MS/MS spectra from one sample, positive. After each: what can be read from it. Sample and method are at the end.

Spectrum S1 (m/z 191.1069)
data = [(145.1013, 100, "C11H13+ (CH2O2 lost)"), (117.0699, 73, "C9H9+ (C3H6O2 lost)"), (191.1069, 56, "precursor"), (163.0759, 18, "C10H11O2+ (C2H4 lost)"), (107.0491, 9, "C7H7O+ (C5H8O lost)"), (118.0779, 6), (131.0860, 3), (149.0959, 3), (173.0963, 3), (105.0699, 3), (91.0542, 3), (69.0689, 2), (188.9495, 2), (79.9168, 2)]
ID: Composition C12H15O2+; not identified further. May be an in-source fragment. Observed at 3.3 min.

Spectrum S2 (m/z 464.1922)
data = [(288.1596, 100, "C17H22NO3+"), (203.0702, 90, "C12H11O3+"), (137.0598, 16, "C8H9O2+"), (464.1911, 7, "precursor"), (112.0754, 6, "C6H10NO+"), (84.0811, 3), (289.1623, 3), (313.3901, 3), (175.0750, 2), (143.0491, 2)]
ID: Likely formula C23H29NO9 ([M+H]+, ion C23H30NO9+). Class: Organooxygen compounds. Observed at 3.2 min.
Possible structures for C23H29NO9 [M+H]+ (probability): COc1cc(C=CC=CC(=O)N2CCCCC2)ccc1OC1OC(C(=O)O)C(O)C(O)C1O (in silico) 21%; COc1ccc(C=CC=CC(=O)N2CCCCC2)cc1OC1OC(C(=O)O)C(O)C(O)C1O (in silico) 3%; not listed 76%

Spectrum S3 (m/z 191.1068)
data = [(145.1013, 100, "C11H13+ (CH2O2 lost)"), (117.0698, 67, "C9H9+ (C3H6O2 lost)"), (191.1068, 59, "precursor"), (118.0782, 10, "C9H10+•"), (91.0545, 6, "C7H7+"), (135.0804, 4)]
ID: Composition C12H15O2+; not identified further. Observed at 2.8 min.

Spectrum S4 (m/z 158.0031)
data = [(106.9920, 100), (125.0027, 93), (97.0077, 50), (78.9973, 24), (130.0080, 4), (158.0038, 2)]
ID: No annotation. Observed at 3.1 min.

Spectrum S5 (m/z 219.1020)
data = [(219.1018, 100, "precursor"), (173.0963, 73, "C12H13O+ (CH2O2 lost)"), (163.0756, 70, "C10H11O2+ (C3H4O lost)"), (145.1013, 45, "C11H13+ (C2H2O3 lost)"), (191.1067, 36, "C12H15O2+ (CO lost)"), (155.0857, 22, "C12H11+ (CH2O2 + H2O lost)"), (107.0493, 5, "C7H7O+"), (117.0695, 4, "C9H9+"), (119.0850, 2), (201.0908, 2), (177.0909, 2), (153.9315, 2)]
ID: Composition C13H15O3+; not identified further. Class: Phenylpropanoic acids. Observed at 3.3 min.
Possible structures for C13H16O4 [M+H-H2O]+ (probability): Ibuprofen carboxy acid, CC(Cc1ccc(C(C)C(=O)O)cc1)C(=O)O 30%; not listed 70%

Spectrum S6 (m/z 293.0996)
data = [(160.0606, 100, "C6H10NO4+"), (132.0657, 57, "C5H10NO3+"), (261.0728, 40, "C9H13N2O7+ (CH4O lost)"), (293.0998, 25, "precursor"), (101.0597, 21, "C5H9O2+"), (179.0677, 10), (123.0421, 7)]
ID: Composition C10H17N2O8+; not identified further. Class: Carboxylic acids and derivatives. Observed at 3.2 min.

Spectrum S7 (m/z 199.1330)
data = [(199.1329, 100, "precursor"), (95.0856, 15, "C7H11+"), (73.0288, 12, "C3H5O2+"), (67.0546, 7, "C5H7+"), (84.9598, 6), (109.1011, 5, "C8H13+ (C3H6O3 lost)"), (93.0700, 4, "C7H9+"), (106.9917, 4), (155.1071, 3, "C9H15O2+ (C2H4O lost)"), (85.0287, 3, "C4H5O2+"), (69.0703, 3, "C5H9+"), (74.0969, 3), (158.0027, 2), (137.0963, 2, "C9H13O+ (C2H6O2 lost)"), (71.0856, 2, "C5H11+"), (55.0550, 2, "C4H7+"), (71.0495, 2, "C4H7O+"), (135.1165, 2, "C10H15+ (CH2O2 + H2O lost)")]
ID: Composition C11H19O3+; not identified further. Observed at 3.4 min.

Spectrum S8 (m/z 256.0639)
data = [(224.0378, 100, "C10H10NO3S+ (CH4O lost)"), (256.0638, 17, "precursor"), (178.0500, 15, "C9H8NO3+ (C2H6OS lost)"), (164.0165, 14, "C8H6NOS+ (C3H8O3 lost)"), (196.0428, 11, "C9H10NO2S+ (C2H4O2 lost)"), (181.0190, 10), (136.0216, 8, "C7H6NS+"), (132.0444, 7, "C8H6NO+"), (150.0552, 5, "C8H8NO2+"), (163.0630, 4), (135.0318, 2)]
ID: Likely formula C11H13NO4S ([M+H]+, ion C11H14NO4S+). Observed at 3.1 min.

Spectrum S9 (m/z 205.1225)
data = [(163.0755, 100, "C10H11O2+ (C3H6 lost)"), (159.1170, 66, "C12H15+ (CH2O2 lost)"), (107.0492, 40, "C7H7O+ (C6H10O lost)"), (117.0699, 22, "C9H9+ (C4H8O2 lost)"), (205.1223, 14, "precursor"), (177.0910, 12, "C11H13O2+ (C2H4 lost)"), (119.0855, 10, "C9H11+ (C4H6O2 lost)"), (91.0543, 5, "C7H7+"), (131.0854, 5, "C10H11+ (C3H6O2 lost)"), (105.0699, 4, "C8H9+"), (55.0547, 3)]
ID: Composition C13H17O2+; not identified further. Class: Phenylpropanoic acids. Observed at 3.2 min.

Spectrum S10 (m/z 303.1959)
data = [(257.1902, 100, "C18H25O+ (CH2O2 lost)"), (239.1795, 54, "C18H23+ (CH2O2 + H2O lost)"), (285.1854, 42, "C19H25O2+ (H2O lost)"), (199.1485, 36, "C15H19+"), (117.0700, 35, "C9H9+"), (303.1962, 27, "precursor"), (227.1429, 22, "C16H19O+ (C3H8O2 lost)"), (159.1171, 21, "C12H15+"), (81.0702, 20, "C6H9+"), (143.0857, 18, "C11H11+"), (197.1325, 12, "C15H17+"), (245.1542, 12, "C16H21O2+ (C3H6O lost)"), (211.1480, 9, "C16H19+ (C3H8O3 lost)"), (183.1170, 9, "C14H15+"), (157.1011, 8, "C12H13+"), (99.0802, 8, "C6H11O+"), (95.0858, 8, "C7H11+"), (229.1949, 7, "C17H25+ (C2H2O3 lost)")]
ID: Composition C19H27O3+; not identified further. Observed at 3.0 min.

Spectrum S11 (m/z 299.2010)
data = [(299.2003, 100, "precursor"), (253.1954, 88, "C19H25+ (CH2O2 lost)"), (271.1435, 19), (145.1012, 17, "C11H13+"), (171.1174, 15, "C13H15+"), (121.1011, 15, "C9H13+"), (107.0858, 13, "C8H11+"), (225.1640, 13, "C17H21+ (C3H6O2 lost)"), (133.1016, 13, "C10H13+"), (85.0564, 10), (137.0963, 10, "C9H13O+"), (74.9920, 9)]
ID: Composition C20H27O2+; not identified further. Observed at 3.5 min.

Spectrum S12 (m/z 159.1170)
data = [(117.0700, 100, "C9H9+ (C3H6 lost)"), (159.1170, 71, "precursor"), (131.0856, 14, "C10H11+ (C2H4 lost)"), (91.0543, 11, "C7H7+ (C5H8 lost)"), (128.9510, 10), (55.0547, 6, "C4H7+"), (55.9349, 6), (135.9454, 5), (105.0699, 3), (144.0935, 3), (125.0026, 3), (107.9505, 2), (146.9614, 2), (115.0543, 2)]
ID: Composition C12H15+; not identified further. May be an in-source fragment. Observed at 3.2 min.

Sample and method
Organism: Homo sapiens
Acquired on: Q Exactive
Sample metadata: clinical group: osteoarthritis; material: plasma
Project: 05122022 Osteoarthritis plasma
